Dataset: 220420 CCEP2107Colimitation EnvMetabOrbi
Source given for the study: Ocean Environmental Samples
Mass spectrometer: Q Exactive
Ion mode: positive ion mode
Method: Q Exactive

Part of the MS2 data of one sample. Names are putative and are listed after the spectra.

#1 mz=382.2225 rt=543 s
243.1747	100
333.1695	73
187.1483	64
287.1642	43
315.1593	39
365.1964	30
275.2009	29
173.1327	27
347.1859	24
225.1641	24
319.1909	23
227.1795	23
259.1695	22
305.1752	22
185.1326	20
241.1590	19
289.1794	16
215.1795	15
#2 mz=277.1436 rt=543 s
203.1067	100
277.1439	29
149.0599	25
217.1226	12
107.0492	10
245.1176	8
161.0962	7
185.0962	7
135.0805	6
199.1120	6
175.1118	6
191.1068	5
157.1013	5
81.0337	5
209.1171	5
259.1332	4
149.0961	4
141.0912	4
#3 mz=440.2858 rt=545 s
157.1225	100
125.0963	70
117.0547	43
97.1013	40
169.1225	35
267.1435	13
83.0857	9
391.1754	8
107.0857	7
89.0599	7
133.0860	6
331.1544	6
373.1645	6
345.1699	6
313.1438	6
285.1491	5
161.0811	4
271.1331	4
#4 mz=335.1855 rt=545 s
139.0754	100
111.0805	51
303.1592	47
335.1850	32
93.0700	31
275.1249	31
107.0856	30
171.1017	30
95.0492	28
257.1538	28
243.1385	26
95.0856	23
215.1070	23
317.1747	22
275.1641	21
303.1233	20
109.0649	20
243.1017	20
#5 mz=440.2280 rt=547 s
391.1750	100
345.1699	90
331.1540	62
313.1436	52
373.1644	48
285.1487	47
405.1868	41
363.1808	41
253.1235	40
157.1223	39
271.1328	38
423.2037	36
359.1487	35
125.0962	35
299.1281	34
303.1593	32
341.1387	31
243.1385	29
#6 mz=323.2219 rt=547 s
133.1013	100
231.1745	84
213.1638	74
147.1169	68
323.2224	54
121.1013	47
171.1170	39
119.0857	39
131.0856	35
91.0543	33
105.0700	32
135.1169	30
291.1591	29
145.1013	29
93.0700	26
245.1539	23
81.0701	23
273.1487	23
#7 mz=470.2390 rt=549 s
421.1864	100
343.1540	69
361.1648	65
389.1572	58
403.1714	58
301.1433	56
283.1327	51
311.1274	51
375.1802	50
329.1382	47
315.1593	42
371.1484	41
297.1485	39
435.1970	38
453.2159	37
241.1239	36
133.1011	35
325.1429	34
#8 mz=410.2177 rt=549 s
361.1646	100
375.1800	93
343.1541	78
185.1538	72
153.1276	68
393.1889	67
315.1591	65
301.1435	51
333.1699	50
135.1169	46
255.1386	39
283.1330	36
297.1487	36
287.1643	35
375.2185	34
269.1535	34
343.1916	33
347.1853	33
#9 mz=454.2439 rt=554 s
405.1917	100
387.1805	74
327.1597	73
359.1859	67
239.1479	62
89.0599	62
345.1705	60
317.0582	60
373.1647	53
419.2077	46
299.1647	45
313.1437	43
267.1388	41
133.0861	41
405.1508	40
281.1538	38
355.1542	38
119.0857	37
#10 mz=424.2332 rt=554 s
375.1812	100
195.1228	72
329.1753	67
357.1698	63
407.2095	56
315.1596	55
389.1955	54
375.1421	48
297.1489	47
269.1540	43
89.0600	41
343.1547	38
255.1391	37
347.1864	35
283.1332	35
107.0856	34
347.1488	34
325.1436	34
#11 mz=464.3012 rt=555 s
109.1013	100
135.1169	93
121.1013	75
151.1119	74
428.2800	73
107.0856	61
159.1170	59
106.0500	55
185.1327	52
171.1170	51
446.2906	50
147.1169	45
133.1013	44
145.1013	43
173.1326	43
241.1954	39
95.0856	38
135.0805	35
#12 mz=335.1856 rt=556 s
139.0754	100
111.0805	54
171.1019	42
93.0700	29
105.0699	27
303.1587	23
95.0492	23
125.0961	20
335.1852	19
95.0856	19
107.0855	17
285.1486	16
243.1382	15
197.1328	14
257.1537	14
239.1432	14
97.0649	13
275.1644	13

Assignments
1 (382.2225): Ion C20H32NO6+, likely [M+NH4]+ of C20H28O6; structure open.
Peak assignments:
- m/z 365.1964 C20H29O6+ loss of NH3
- m/z 347.1859 C20H27O5+ loss of H2O + NH3
- m/z 333.1695 C19H25O5+ loss of CH7NO
- m/z 319.1909 C19H27O4+ loss of CH5NO2
- m/z 315.1593 C19H23O4+ loss of CH9NO2
- m/z 305.1752 C18H25O4+ loss of C2H7NO2
- m/z 289.1794 C18H25O3+ loss of C2H7NO3
- m/z 287.1642 C18H23O3+ loss of C2H9NO3
- m/z 275.2009 C18H27O2+
- m/z 259.1695 C17H23O2+
- m/z 243.1747 C17H23O+
- m/z 241.1590 C17H21O+
- m/z 227.1795 C17H23+
- m/z 225.1641 C17H21+
- m/z 215.1795 C16H23+
- m/z 187.1483 C14H19+
- m/z 185.1326 C14H17+
- m/z 173.1327 C13H17+
2 (277.1436): The ion is C16H21O4+.
Peak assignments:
- m/z 277.1439 C16H21O4+ precursor
- m/z 259.1332 C16H19O3+ loss of H2O
- m/z 245.1176 C15H17O3+ loss of CH4O
- m/z 217.1226 C14H17O2+ loss of C2H4O2
- m/z 209.1171 C12H17O3+ loss of C4H4O
- m/z 203.1067 C13H15O2+ loss of C3H6O2
- m/z 199.1120 C14H15O+ loss of C2H6O3
- m/z 191.1068 C12H15O2+ loss of C4H6O2
- m/z 185.0962 C13H13O+ loss of C3H8O3
- m/z 175.1118 C12H15O+
- m/z 161.0962 C11H13O+
- m/z 157.1013 C12H13+
- m/z 149.0961 C10H13O+
- m/z 149.0599 C9H9O2+
- m/z 141.0912 C8H13O2+
- m/z 135.0805 C9H11O+
- m/z 107.0492 C7H7O+
- m/z 81.0337 C5H5O+
3 (440.2858): Ion C20H42NO9+, likely [M+NH4]+ of C20H38O9; structure open.
Peak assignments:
- m/z 267.1435 C11H23O7+
- m/z 169.1225 C10H17O2+
- m/z 161.0811 C7H13O4+
- m/z 157.1225 C9H17O2+
- m/z 133.0860 C6H13O3+
- m/z 125.0963 C8H13O+
- m/z 117.0547 C5H9O3+
- m/z 107.0857 C8H11+
- m/z 97.1013 C7H13+
- m/z 89.0599 C4H9O2+
- m/z 83.0857 C6H11+
4 (335.1855): The ion is C19H27O5+.
Peak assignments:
- m/z 335.1850 C19H27O5+ precursor
- m/z 317.1747 C19H25O4+ loss of H2O
- m/z 303.1592 C18H23O4+ loss of CH4O
- m/z 275.1641 C17H23O3+ loss of C2H4O2
- m/z 257.1538 C17H21O2+ loss of C2H6O3
- m/z 243.1385 C16H19O2+ loss of C3H8O3
- m/z 215.1070 C14H15O2+
- m/z 171.1017 C9H15O3+
- m/z 139.0754 C8H11O2+
- m/z 111.0805 C7H11O+
- m/z 109.0649 C7H9O+
- m/z 107.0856 C8H11+
- m/z 95.0856 C7H11+
- m/z 95.0492 C6H7O+
- m/z 93.0700 C7H9+
5 (440.2280): Ion C22H34NO8+, likely [M+NH4]+ of C22H30O8; structure open.
Peak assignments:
- m/z 391.1750 C21H27O7+ loss of CH7NO
- m/z 373.1644 C21H25O6+ loss of CH9NO2
- m/z 363.1808 C20H27O6+ loss of C2H7NO2
- m/z 359.1487 C20H23O6+ loss of C2H11NO2
- m/z 345.1699 C20H25O5+ loss of C2H9NO3
- m/z 341.1387 C20H21O5+ loss of C2H13NO3
- m/z 331.1540 C19H23O5+
- m/z 313.1436 C19H21O4+
- m/z 303.1593 C18H23O4+
- m/z 243.1385 C16H19O2+
- m/z 157.1223 C9H17O2+
- m/z 125.0962 C8H13O+
6 (323.2219): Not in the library, but it fragments like Dehydroepiandrosterone (CC12CCC3C(CC=C4CC(O)CCC43C)C1CCC2=O) offset by +34.0055 = +H2O2. Likely C19H30O4, observed as [M+H]+. The formula is firmer than the structure.
Peak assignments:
- m/z 323.2224 C19H31O4+ precursor
- m/z 245.1539 C16H21O2+ loss of C3H10O2
- m/z 231.1745 C16H23O+ loss of C3H8O3
- m/z 213.1638 C16H21+
- m/z 171.1170 C13H15+
- m/z 147.1169 C11H15+
- m/z 145.1013 C11H13+
- m/z 135.1169 C10H15+
- m/z 133.1013 C10H13+
- m/z 131.0856 C10H11+
- m/z 121.1013 C9H13+
- m/z 119.0857 C9H11+
- m/z 105.0700 C8H9+
- m/z 93.0700 C7H9+
- m/z 91.0543 C7H7+
- m/z 81.0701 C6H9+
7 (470.2390): Ion C23H36NO9+, likely [M+NH4]+ of C23H32O9; structure open.
Peak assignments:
- m/z 421.1864 C22H29O8+ loss of CH7NO
- m/z 375.1802 C21H27O6+ loss of C2H9NO3
- m/z 371.1484 C21H23O6+ loss of C2H13NO3
- m/z 361.1648 C20H25O6+
- m/z 343.1540 C20H23O5+
- m/z 325.1429 C20H21O4+
- m/z 133.1011 C10H13+
8 (410.2177): Ion C21H32NO7+, likely [M+NH4]+ of C21H28O7; structure open.
Peak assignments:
- m/z 375.1800 C21H27O6+ loss of H2O + NH3
- m/z 361.1646 C20H25O6+ loss of CH7NO
- m/z 347.1853 C20H27O5+ loss of CH5NO2
- m/z 343.1541 C20H23O5+ loss of CH9NO2
- m/z 333.1699 C19H25O5+ loss of C2H7NO2
- m/z 315.1591 C19H23O4+ loss of C2H9NO3
- m/z 301.1435 C18H21O4+
- m/z 297.1487 C19H21O3+
- m/z 287.1643 C18H23O3+
- m/z 283.1330 C18H19O3+
- m/z 269.1535 C18H21O2+
- m/z 185.1538 C11H21O2+
- m/z 153.1276 C10H17O+
- m/z 135.1169 C10H15+
9 (454.2439): Ion C23H36NO8+, likely [M+NH4]+ of C23H32O8; structure open.
Peak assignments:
- m/z 419.2077 C23H31O7+ loss of H2O + NH3
- m/z 405.1917 C22H29O7+ loss of CH7NO
- m/z 387.1805 C22H27O6+ loss of CH9NO2
- m/z 373.1647 C21H25O6+ loss of C2H11NO2
- m/z 359.1859 C21H27O5+ loss of C2H9NO3
- m/z 355.1542 C21H23O5+ loss of C2H13NO3
- m/z 345.1705 C20H25O5+
- m/z 327.1597 C20H23O4+
- m/z 133.0861 C6H13O3+
- m/z 119.0857 C9H11+
- m/z 89.0599 C4H9O2+
10 (424.2332): Ion C22H34NO7+, likely [M+NH4]+ of C22H30O7; structure open.
Peak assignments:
- m/z 389.1955 C22H29O6+ loss of H2O + NH3
- m/z 375.1812 C21H27O6+ loss of CH7NO
- m/z 357.1698 C21H25O5+ loss of CH9NO2
- m/z 347.1864 C20H27O5+ loss of C2H7NO2
- m/z 347.1488 C19H23O6+ loss of C3H11NO
- m/z 343.1547 C20H23O5+ loss of C2H11NO2
- m/z 329.1753 C20H25O4+ loss of C2H9NO3
- m/z 325.1436 C20H21O4+ loss of C2H13NO3
- m/z 315.1596 C19H23O4+
- m/z 297.1489 C19H21O3+
- m/z 195.1228 C8H19O5+
- m/z 107.0856 C8H11+
- m/z 89.0600 C4H9O2+
11 (464.3012): The ion is C26H42NO6+.
Peak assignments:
- m/z 446.2906 C26H40NO5+ loss of H2O
- m/z 428.2800 C26H38NO4+ loss of 2 H2O
- m/z 241.1954 C18H25+
- m/z 185.1327 C14H17+
- m/z 173.1326 C13H17+
- m/z 171.1170 C13H15+
- m/z 159.1170 C12H15+
- m/z 151.1119 C10H15O+
- m/z 147.1169 C11H15+
- m/z 145.1013 C11H13+
- m/z 135.1169 C10H15+
- m/z 135.0805 C9H11O+
- m/z 133.1013 C10H13+
- m/z 121.1013 C9H13+
- m/z 109.1013 C8H13+
- m/z 107.0856 C8H11+
- m/z 106.0500 C3H8NO3+
- m/z 95.0856 C7H11+
12 (335.1856): The ion is C19H27O5+.
Peak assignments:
- m/z 335.1852 C19H27O5+ precursor
- m/z 303.1587 C18H23O4+ loss of CH4O
- m/z 285.1486 C18H21O3+ loss of CH6O2
- m/z 275.1644 C17H23O3+ loss of C2H4O2
- m/z 257.1537 C17H21O2+ loss of C2H6O3
- m/z 243.1382 C16H19O2+ loss of C3H8O3
- m/z 239.1432 C17H19O+ loss of C2H8O4
- m/z 197.1328 C15H17+
- m/z 171.1019 C9H15O3+
- m/z 139.0754 C8H11O2+
- m/z 125.0961 C8H13O+
- m/z 111.0805 C7H11O+
- m/z 107.0855 C8H11+
- m/z 105.0699 C8H9+
- m/z 97.0649 C6H9O+
- m/z 95.0856 C7H11+
- m/z 95.0492 C6H7O+
- m/z 93.0700 C7H9+
